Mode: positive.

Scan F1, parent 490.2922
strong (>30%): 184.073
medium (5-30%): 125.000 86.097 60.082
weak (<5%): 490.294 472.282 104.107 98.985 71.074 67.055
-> Level 3: LPC 16:3 | C24H44NO7P | [M+H]+. Double-bond position and branching are not determined. Energy setting: 27.5.
Assigned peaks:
- m/z 60.082 C3H10N+
- m/z 86.097 C5H12N+
- m/z 125.000 C2H6O4P+
- m/z 184.073 C5H15NO4P+
- m/z 490.294 precursor

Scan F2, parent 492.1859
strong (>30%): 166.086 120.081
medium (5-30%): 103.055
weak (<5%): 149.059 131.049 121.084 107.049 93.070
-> The ion is best explained as C24H30NO10+. Energy setting: 27.5.
Assigned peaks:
- m/z 103.055 C8H7+
- m/z 166.086 C9H12NO2+

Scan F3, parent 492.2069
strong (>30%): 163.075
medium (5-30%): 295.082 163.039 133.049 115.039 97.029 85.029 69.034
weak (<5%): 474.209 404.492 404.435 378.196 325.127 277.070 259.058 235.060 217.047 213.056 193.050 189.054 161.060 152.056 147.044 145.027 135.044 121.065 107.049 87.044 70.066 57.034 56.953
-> Likely formula C21H30O12 ([M+NH4]+, ion C21H34NO12+). (p = 0.99). Energy setting: 27.5.
Assigned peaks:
- m/z 69.034 C4H5O+
- m/z 85.029 C4H5O2+
- m/z 87.044 C4H7O2+
- m/z 97.029 C5H5O2+
- m/z 115.039 C5H7O3+
- m/z 133.049 C5H9O4+
- m/z 163.039 C9H7O3+
- m/z 163.075 C10H11O2+
- m/z 235.060 C12H11O5+

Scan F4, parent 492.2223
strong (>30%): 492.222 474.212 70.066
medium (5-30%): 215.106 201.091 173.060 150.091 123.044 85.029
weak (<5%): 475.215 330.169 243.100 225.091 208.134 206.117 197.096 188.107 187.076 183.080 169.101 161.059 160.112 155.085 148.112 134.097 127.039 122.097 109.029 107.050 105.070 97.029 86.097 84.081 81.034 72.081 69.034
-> Likely formula C25H33NO9 ([M+H]+, ion C25H34NO9+). (p = 0.78). Energy setting: 27.5.
Assigned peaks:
- m/z 70.066 C4H8N+
- m/z 72.081 C4H10N+
- m/z 85.029 C4H5O2+
- m/z 86.097 C5H12N+
- m/z 123.044 C7H7O2+
- m/z 150.091 C9H12NO+
- m/z 173.060 C11H9O2+
- m/z 188.107 C12H14NO+
- m/z 197.096 C14H13O+
- m/z 201.091 C13H13O2+
- m/z 215.106 C14H15O2+
- m/z 474.212 C25H32NO8+ loss of H2O
- m/z 492.222 precursor

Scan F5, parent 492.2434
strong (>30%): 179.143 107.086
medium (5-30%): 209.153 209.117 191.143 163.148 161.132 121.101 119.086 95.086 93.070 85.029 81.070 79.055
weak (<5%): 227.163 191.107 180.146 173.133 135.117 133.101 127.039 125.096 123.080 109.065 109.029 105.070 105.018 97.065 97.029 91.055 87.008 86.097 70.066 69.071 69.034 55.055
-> Likely formula C22H34O11 ([M+NH4]+, ion C22H38NO11+). (p = 0.99). Energy setting: 27.5.
Assigned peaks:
- m/z 79.055 C6H7+
- m/z 81.070 C6H9+
- m/z 85.029 C4H5O2+
- m/z 91.055 C7H7+
- m/z 93.070 C7H9+
- m/z 95.086 C7H11+
- m/z 97.065 C6H9O+
- m/z 105.070 C8H9+
- m/z 107.086 C8H11+
- m/z 109.065 C7H9O+
- m/z 119.086 C9H11+
- m/z 121.101 C9H13+
- m/z 127.039 C6H7O3+
- m/z 133.101 C10H13+
- m/z 135.117 C10H15+
- m/z 161.132 C12H17+
- m/z 163.148 C12H19+
- m/z 179.143 C12H19O+
- m/z 191.143 C13H19O+
- m/z 209.117 C12H17O3+
- m/z 209.153 C13H21O2+

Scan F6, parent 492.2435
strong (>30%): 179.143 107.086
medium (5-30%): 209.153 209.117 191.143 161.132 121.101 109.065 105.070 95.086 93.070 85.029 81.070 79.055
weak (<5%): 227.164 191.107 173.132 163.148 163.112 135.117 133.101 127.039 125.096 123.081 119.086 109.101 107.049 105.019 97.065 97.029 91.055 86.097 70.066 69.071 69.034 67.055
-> Likely formula C22H34O11 ([M+NH4]+, ion C22H38NO11+). (p = 0.99). Energy setting: 27.5.
Assigned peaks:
- m/z 69.071 C5H9+
- m/z 79.055 C6H7+
- m/z 81.070 C6H9+
- m/z 85.029 C4H5O2+
- m/z 93.070 C7H9+
- m/z 95.086 C7H11+
- m/z 105.070 C8H9+
- m/z 107.086 C8H11+
- m/z 109.065 C7H9O+
- m/z 119.086 C9H11+
- m/z 121.101 C9H13+
- m/z 127.039 C6H7O3+
- m/z 135.117 C10H15+
- m/z 161.132 C12H17+
- m/z 163.148 C12H19+
- m/z 179.143 C12H19O+
- m/z 191.107 C12H15O2+
- m/z 191.143 C13H19O+
- m/z 209.117 C12H17O3+
- m/z 209.153 C13H21O2+

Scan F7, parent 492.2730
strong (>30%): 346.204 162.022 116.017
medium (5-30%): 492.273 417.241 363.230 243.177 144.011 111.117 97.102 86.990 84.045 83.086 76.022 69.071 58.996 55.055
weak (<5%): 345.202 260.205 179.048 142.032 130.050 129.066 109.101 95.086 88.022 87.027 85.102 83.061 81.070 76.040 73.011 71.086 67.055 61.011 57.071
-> Likely formula C22H41N3O7S ([M+H]+, ion C22H42N3O7S+). (p = 1.00). Energy setting: 27.5.
Assigned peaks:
- m/z 55.055 C4H7+
- m/z 58.996 C2H3S+
- m/z 69.071 C5H9+
- m/z 76.022 C2H6NS+
- m/z 83.086 C6H11+
- m/z 84.045 C4H6NO+
- m/z 86.990 C3H3OS+
- m/z 88.022 C3H6NS+
- m/z 97.102 C7H13+
- m/z 111.117 C8H15+
- m/z 116.017 C4H6NOS+
- m/z 142.032 C6H8NOS+
- m/z 144.011 C5H6NO2S+
- m/z 162.022 C5H8NO3S+
- m/z 243.177 C14H27OS+
- m/z 346.204 C17H32NO4S+
- m/z 363.230 C17H35N2O4S+
- m/z 417.241 C20H37N2O5S+ loss of C2H5NO2
- m/z 492.273 precursor

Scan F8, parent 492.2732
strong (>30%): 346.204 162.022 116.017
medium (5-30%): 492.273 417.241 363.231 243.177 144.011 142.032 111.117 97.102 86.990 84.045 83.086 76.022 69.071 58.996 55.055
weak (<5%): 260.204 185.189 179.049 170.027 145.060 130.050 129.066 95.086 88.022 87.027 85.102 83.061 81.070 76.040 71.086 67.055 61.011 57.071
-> Likely formula C22H41N3O7S ([M+H]+, ion C22H42N3O7S+). Likely class: Carboxylic acids and derivatives. (p = 1.00). Energy setting: 27.5.
Assigned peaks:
- m/z 55.055 C4H7+
- m/z 58.996 C2H3S+
- m/z 69.071 C5H9+
- m/z 76.022 C2H6NS+
- m/z 83.086 C6H11+
- m/z 84.045 C4H6NO+
- m/z 86.990 C3H3OS+
- m/z 97.102 C7H13+
- m/z 111.117 C8H15+
- m/z 116.017 C4H6NOS+
- m/z 142.032 C6H8NOS+
- m/z 144.011 C5H6NO2S+
- m/z 162.022 C5H8NO3S+
- m/z 243.177 C14H27OS+
- m/z 346.204 C17H32NO4S+
- m/z 363.231 C17H35N2O4S+
- m/z 417.241 C20H37N2O5S+ loss of C2H5NO2
- m/z 492.273 precursor

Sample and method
Organism listed for the study: Coriandrum sativum
Instrument: Q Exactive
Dataset: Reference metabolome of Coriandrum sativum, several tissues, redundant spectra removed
